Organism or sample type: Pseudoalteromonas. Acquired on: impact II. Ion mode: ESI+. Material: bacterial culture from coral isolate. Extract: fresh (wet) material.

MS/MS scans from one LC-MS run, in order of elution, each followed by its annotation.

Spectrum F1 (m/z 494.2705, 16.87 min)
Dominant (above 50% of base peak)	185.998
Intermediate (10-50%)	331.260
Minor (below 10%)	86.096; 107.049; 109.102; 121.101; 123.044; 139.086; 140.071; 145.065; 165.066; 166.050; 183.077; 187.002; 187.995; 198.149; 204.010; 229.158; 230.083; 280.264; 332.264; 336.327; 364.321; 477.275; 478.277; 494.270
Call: Not annotated.

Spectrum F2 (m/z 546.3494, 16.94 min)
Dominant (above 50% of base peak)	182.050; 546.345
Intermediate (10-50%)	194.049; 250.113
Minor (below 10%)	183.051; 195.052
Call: Unassigned.

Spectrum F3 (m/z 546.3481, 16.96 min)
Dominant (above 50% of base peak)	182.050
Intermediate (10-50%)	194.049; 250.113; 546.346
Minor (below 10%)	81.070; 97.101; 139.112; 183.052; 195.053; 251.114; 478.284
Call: No annotation.

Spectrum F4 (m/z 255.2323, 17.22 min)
Dominant (above 50% of base peak)	205.195 [C15H25+ loss of CH6O2]; 223.206 [C15H27O+ loss of CH4O]
Intermediate (10-50%)	69.070 [C5H9+]; 79.054 [C6H7+]; 81.070 [C6H9+]; 83.086 [C6H11+]; 93.070 [C7H9+]; 95.086 [C7H11+]; 97.065 [C6H9O+]; 97.101 [C7H13+]; 107.086 [C8H11+]; 109.101 [C8H13+]; 111.080 [C7H11O+]; 111.117 [C8H15+]; 121.102 [C9H13+]; 123.117 [C9H15+]; 125.096 [C8H13O+]; 125.133 [C9H17+]; 135.117 [C10H15+]; 139.113 [C9H15O+]; 149.133; 153.128 [C10H17O+]; 163.149; 206.199; 224.210; 255.232 [C16H31O2+ precursor]
Minor (below 10%)	67.054 [C5H7+]; 167.144
Call: Ion formula C16H31O2+; adduct and structure open. Class: Fatty Acyls. (p = 1.00).
Candidates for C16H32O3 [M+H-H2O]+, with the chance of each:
- 0.06 methyl 10-hydroxypentadecanoate, CCCCCC(O)CCCCCCCCC(=O)OC
- 0.05 methyl 8-hydroxypentadecanoate, CCCCCCCC(O)CCCCCCC(=O)OC
- 0.05 methyl 7-hydroxypentadecanoate, CCCCCCCCC(O)CCCCCC(=O)OC
- 0.05 methyl 9-hydroxypentadecanoate, CCCCCCC(O)CCCCCCCC(=O)OC
- 0.79 none of these

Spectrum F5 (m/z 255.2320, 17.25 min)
Dominant (above 50% of base peak)	205.195 [C15H25+ loss of CH6O2]; 223.205 [C15H27O+ loss of CH4O]
Intermediate (10-50%)	69.070 [C5H9+]; 79.054 [C6H7+]; 81.070 [C6H9+]; 83.086 [C6H11+]; 93.070 [C7H9+]; 95.085 [C7H11+]; 97.065 [C6H9O+]; 97.101 [C7H13+]; 107.086 [C8H11+]; 109.101 [C8H13+]; 111.080 [C7H11O+]; 111.117 [C8H15+]; 121.101 [C9H13+]; 123.117 [C9H15+]; 125.096 [C8H13O+]; 135.117 [C10H15+]; 139.111 [C9H15O+]; 149.132; 163.148; 206.199; 224.209; 255.231 [C16H31O2+ precursor]
Minor (below 10%)	67.055 [C5H7+]; 91.055 [C7H7+]; 125.132 [C9H17+]; 153.127 [C10H17O+]
Call: Ion formula C16H31O2+; adduct and structure open. Class: Fatty Acyls. (p = 1.00).
Candidates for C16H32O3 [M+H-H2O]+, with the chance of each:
- 0.06 methyl 10-hydroxypentadecanoate, CCCCCC(O)CCCCCCCCC(=O)OC
- 0.05 methyl 8-hydroxypentadecanoate, CCCCCCCC(O)CCCCCCC(=O)OC
- 0.05 methyl 7-hydroxypentadecanoate, CCCCCCCCC(O)CCCCCC(=O)OC
- 0.05 methyl 9-hydroxypentadecanoate, CCCCCCC(O)CCCCCCCC(=O)OC
- 0.79 none of these

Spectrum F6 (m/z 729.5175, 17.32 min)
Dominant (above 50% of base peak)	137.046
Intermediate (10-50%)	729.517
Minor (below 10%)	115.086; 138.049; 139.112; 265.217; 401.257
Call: Unassigned.

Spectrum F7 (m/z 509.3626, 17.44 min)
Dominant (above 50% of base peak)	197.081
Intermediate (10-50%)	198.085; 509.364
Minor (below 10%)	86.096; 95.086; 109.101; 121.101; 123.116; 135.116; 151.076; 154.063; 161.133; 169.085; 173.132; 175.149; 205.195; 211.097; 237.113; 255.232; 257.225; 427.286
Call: Unknown.

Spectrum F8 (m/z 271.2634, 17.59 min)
Dominant (above 50% of base peak)	271.263 [C17H35O2+ precursor]
Intermediate (10-50%)	85.102 [C6H13+]; 89.060; 103.075 [C5H11O2+]
Minor (below 10%)	69.070 [C5H9+]; 71.085 [C5H11+]; 81.070 [C6H9+]; 83.049 [C5H7O+]; 83.086 [C6H11+]; 93.070 [C7H9+]; 95.086 [C7H11+]; 97.064 [C6H9O+]; 97.101 [C7H13+]; 101.060 [C5H9O2+]; 107.086 [C8H11+]; 109.102 [C8H13+]; 111.081 [C7H11O+]; 117.091 [C6H13O2+]; 121.101 [C9H13+]; 125.095 [C8H13O+]; 131.108; 135.118; 159.138 [C9H19O2+]; 201.186
Call: C17H35O2+; most likely C17H34O2 as [M+H]+. No structure assigned. (p = 1.00)

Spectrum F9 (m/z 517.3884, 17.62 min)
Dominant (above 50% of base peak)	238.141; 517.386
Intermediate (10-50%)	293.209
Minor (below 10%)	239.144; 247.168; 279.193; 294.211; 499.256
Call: Unknown.

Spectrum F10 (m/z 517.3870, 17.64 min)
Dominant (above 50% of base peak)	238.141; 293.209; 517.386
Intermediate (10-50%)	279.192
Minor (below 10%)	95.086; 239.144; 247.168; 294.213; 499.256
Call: Unknown.

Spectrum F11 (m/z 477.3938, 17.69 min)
Dominant (above 50% of base peak)	477.392 [C30H53O4+ precursor]
Intermediate (10-50%)	79.054 [C6H7+]; 81.070 [C6H9+]; 95.086 [C7H11+]; 105.069 [C8H9+]; 107.049 [C7H7O+]; 109.101 [C8H13+]; 121.101 [C9H13+]; 173.096 [C12H13O+]; 183.077
Minor (below 10%)	77.038 [C6H5+]; 91.054 [C7H7+]; 93.070 [C7H9+]; 107.085 [C8H11+]; 117.069 [C9H9+]; 119.086 [C9H11+]; 123.116 [C9H15+]; 133.101 [C10H13+]; 135.117 [C10H15+]; 137.131 [C10H17+]; 140.070; 145.100 [C11H13+]; 147.116 [C11H15+]; 149.132 [C11H17+]; 165.066; 166.049; 171.116 [C13H15+]; 173.133
Call: Ion formula C30H53O4+; adduct and structure open. (p = 0.97)

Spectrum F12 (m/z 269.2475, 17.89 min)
Dominant (above 50% of base peak)	83.086 [C6H11+]; 93.070 [C7H9+]; 219.211 [C16H27+ loss of CH6O2]; 237.221 [C16H29O+ loss of CH4O]
Intermediate (10-50%)	67.054 [C5H7+]; 69.070 [C5H9+]; 79.054 [C6H7+]; 81.070 [C6H9+]; 91.055 [C7H7+]; 95.085 [C7H11+]; 97.065 [C6H9O+]; 97.101 [C7H13+]; 107.086 [C8H11+]; 109.101 [C8H13+]; 111.080 [C7H11O+]; 111.117 [C8H15+]; 121.101 [C9H13+]; 123.117 [C9H15+]; 125.096 [C8H13O+]; 135.117 [C10H15+]; 137.133 [C10H17+]; 139.112 [C9H15O+]; 149.132; 153.127 [C10H17O+]; 163.147; 220.214; 238.225; 269.248 [C17H33O2+ precursor]
Call: Ion formula C17H33O2+; adduct and structure open. Class: Fatty Acyls. Possibly formed in the source. (p = 1.00)
